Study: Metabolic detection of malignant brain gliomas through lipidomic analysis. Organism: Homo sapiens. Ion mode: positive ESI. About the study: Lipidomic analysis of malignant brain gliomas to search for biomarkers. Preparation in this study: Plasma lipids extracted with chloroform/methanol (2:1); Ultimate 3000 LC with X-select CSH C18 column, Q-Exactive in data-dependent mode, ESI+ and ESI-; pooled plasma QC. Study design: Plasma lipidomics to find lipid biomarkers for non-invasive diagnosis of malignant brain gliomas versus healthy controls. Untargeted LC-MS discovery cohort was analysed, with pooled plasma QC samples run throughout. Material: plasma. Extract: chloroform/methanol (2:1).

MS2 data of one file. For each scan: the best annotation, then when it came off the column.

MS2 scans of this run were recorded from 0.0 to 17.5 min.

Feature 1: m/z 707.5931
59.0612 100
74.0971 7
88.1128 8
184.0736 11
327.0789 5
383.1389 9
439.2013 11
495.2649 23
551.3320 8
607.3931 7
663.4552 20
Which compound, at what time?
Ion formula C42H79N2O6+; adduct and structure open. This ion alone may not settle the call. Elutes at 8.6 min.
Annotated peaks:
m/z 59.0612 C2H7N2+
m/z 74.0971 C4H12N+
m/z 88.1128 C5H14N+

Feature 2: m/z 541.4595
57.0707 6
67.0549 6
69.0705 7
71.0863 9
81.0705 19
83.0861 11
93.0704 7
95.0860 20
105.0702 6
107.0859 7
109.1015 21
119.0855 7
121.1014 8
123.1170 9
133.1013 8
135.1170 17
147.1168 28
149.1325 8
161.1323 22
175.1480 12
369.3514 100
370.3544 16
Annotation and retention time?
Ion C36H61O3+, likely [M+H]+ of C36H60O3; structure open. Class: Steroids and steroid derivatives. Elutes at 11.4 min.
Chance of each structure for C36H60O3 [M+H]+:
0.16 CC(=O)CCCCCCC(=O)OC1CCC2(C)C(=CCC3C2CCC2(C)C(C(C)CCCC(C)C)CCC32)C1
0.11 CC(C)CCCC(C)C1CCC2C3CC=C4CC(OC(=O)CCCCCCCC=O)CCC4(C)C3CCC12C
0.05 CC(C)CCCC(C)C1CCC2C3CC=C4CC(OC(=O)CCC(=O)CC(C)(C)C)CCC4(C)C3CCC12C
0.68 not listed
Annotated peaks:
m/z 57.0707 C4H9+
m/z 67.0549 C5H7+
m/z 69.0705 C5H9+
m/z 71.0863 C5H11+
m/z 81.0705 C6H9+
m/z 83.0861 C6H11+
m/z 93.0704 C7H9+
m/z 95.0860 C7H11+
m/z 105.0702 C8H9+
m/z 107.0859 C8H11+
m/z 109.1015 C8H13+
m/z 119.0855 C9H11+
m/z 121.1014 C9H13+
m/z 123.1170 C9H15+
m/z 133.1013 C10H13+
m/z 135.1170 C10H15+
m/z 147.1168 C11H15+
m/z 149.1325 C11H17+
m/z 161.1323 C12H17+
m/z 175.1480 C13H19+
m/z 369.3514 C27H45+ loss of C9H16O3

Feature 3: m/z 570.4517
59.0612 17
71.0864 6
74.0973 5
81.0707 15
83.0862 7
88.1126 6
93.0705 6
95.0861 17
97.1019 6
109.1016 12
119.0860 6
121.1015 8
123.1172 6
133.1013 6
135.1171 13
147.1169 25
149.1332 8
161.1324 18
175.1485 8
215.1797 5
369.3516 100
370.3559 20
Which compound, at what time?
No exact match. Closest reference: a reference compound, CC(C)CCCC(C)C1CCC2C3CC=C4CC(NC(Cc5ccc(O)c(O)c5)C(=O)O)CCC4(C)C3CCC12C ([M+H]+ 566.4204), shifted by +4.0313 (+H4). (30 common, 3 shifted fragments) Formula C36H59NO4, [M+H]+. Likely change: four more hydrogens. Treat the relationship as a lead only. Elutes at 8.6 min.
Annotated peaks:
m/z 71.0864 C5H11+
m/z 81.0707 C6H9+
m/z 83.0862 C6H11+
m/z 93.0705 C7H9+
m/z 95.0861 C7H11+
m/z 97.1019 C7H13+
m/z 109.1016 C8H13+
m/z 119.0860 C9H11+
m/z 121.1015 C9H13+
m/z 123.1172 C9H15+
m/z 133.1013 C10H13+
m/z 135.1171 C10H15+
m/z 147.1169 C11H15+
m/z 149.1332 C11H17+
m/z 161.1324 C12H17+
m/z 175.1485 C13H19+
m/z 215.1797 C16H23+
m/z 369.3516 C27H45+

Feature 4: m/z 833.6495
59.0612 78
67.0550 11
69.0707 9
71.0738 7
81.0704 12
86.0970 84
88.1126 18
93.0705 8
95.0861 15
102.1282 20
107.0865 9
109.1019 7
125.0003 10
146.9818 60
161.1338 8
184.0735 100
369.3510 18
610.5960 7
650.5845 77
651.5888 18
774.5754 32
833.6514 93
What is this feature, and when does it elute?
Ion formula C47H91N2NaO6P+; adduct and structure open. Class: Sphingolipids. Elutes at 10.5 min.
Annotated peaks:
m/z 59.0612 C2H7N2+
m/z 67.0550 C5H7+
m/z 69.0707 C5H9+
m/z 81.0704 C6H9+
m/z 86.0970 C5H12N+
m/z 88.1126 C5H14N+
m/z 93.0705 C7H9+
m/z 95.0861 C7H11+
m/z 102.1282 C6H16N+
m/z 107.0865 C8H11+
m/z 109.1019 C8H13+
m/z 146.9818 C2H5NaO4P+
m/z 161.1338 C12H17+
m/z 774.5754 C44H82NNaO6P+ loss of C3H9N
m/z 833.6514 C47H91N2NaO6P+ precursor

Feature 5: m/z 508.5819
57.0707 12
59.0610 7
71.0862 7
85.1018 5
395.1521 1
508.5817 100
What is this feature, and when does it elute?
Ion formula C35H74N+; adduct and structure open. Elutes at 9.9 min.
Annotated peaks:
m/z 57.0707 C4H9+
m/z 71.0862 C5H11+
m/z 85.1018 C6H13+
m/z 508.5817 C35H74N+ precursor

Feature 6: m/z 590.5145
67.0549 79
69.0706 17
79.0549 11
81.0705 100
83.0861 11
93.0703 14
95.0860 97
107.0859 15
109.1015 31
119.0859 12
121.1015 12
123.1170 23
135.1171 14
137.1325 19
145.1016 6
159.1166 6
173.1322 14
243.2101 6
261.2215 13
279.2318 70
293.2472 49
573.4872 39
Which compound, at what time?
Ion C37H68NO4+, likely [M+NH4]+ of C37H64O4; structure open. Elutes at 7.7 min.
Annotated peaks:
m/z 67.0549 C5H7+
m/z 69.0706 C5H9+
m/z 79.0549 C6H7+
m/z 81.0705 C6H9+
m/z 83.0861 C6H11+
m/z 93.0703 C7H9+
m/z 95.0860 C7H11+
m/z 107.0859 C8H11+
m/z 109.1015 C8H13+
m/z 119.0859 C9H11+
m/z 121.1015 C9H13+
m/z 123.1170 C9H15+
m/z 135.1171 C10H15+
m/z 137.1325 C10H17+
m/z 145.1016 C11H13+
m/z 159.1166 C12H15+
m/z 173.1322 C13H17+
m/z 243.2101 C18H27+
m/z 261.2215 C18H29O+
m/z 279.2318 C18H31O2+
m/z 293.2472 C19H33O2+
m/z 573.4872 C37H65O4+ loss of NH3

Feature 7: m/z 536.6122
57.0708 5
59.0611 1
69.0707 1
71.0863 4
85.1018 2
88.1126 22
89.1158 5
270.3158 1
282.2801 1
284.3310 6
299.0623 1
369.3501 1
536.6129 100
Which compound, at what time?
Ion formula C37H78N+; adduct and structure open. Class: Organonitrogen compounds. Elutes at 10.7 min.
Annotated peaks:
m/z 57.0708 C4H9+
m/z 71.0863 C5H11+
m/z 85.1018 C6H13+
m/z 88.1126 C5H14N+
m/z 284.3310 C19H42N+
m/z 536.6129 C37H78N+ precursor
